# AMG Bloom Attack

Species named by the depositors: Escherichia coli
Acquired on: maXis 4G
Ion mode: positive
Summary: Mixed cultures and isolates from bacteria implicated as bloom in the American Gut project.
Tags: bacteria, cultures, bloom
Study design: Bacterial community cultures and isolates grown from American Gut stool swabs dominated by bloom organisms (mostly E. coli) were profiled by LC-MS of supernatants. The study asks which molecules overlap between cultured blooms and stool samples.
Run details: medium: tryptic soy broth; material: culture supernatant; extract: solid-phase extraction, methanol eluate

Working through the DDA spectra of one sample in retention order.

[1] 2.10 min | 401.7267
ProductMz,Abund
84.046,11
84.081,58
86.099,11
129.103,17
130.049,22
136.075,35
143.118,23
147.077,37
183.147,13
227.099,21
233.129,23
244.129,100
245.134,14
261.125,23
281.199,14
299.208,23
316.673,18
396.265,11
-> No confident match or formula.

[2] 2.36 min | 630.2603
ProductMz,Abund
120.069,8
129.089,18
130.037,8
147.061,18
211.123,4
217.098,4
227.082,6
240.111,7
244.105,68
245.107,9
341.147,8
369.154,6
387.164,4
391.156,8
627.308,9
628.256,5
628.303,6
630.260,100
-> Unassigned.

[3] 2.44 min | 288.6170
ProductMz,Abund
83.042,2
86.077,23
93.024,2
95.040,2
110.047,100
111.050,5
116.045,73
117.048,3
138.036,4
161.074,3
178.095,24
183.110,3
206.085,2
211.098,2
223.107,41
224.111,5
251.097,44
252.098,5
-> Unknown.

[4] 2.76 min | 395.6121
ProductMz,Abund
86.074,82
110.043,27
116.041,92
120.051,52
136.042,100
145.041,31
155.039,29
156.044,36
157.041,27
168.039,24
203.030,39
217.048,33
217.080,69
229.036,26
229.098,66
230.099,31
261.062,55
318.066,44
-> Not annotated.

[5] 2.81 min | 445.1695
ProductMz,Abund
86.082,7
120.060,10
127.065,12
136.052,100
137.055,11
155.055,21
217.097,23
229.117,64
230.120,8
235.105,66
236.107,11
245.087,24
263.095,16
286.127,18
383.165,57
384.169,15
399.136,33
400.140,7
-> Unassigned.

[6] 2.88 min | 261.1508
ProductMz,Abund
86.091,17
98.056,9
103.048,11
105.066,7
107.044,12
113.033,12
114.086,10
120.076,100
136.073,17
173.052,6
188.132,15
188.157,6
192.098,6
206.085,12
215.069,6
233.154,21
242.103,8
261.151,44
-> Unassigned.

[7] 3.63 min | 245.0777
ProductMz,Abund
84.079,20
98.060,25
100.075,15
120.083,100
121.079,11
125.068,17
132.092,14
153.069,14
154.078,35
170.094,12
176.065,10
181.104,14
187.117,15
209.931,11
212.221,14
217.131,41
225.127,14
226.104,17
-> No annotation.

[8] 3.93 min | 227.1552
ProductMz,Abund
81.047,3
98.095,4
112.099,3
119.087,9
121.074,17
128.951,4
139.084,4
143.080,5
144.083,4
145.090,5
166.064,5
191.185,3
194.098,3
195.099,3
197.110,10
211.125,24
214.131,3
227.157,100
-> Unassigned.
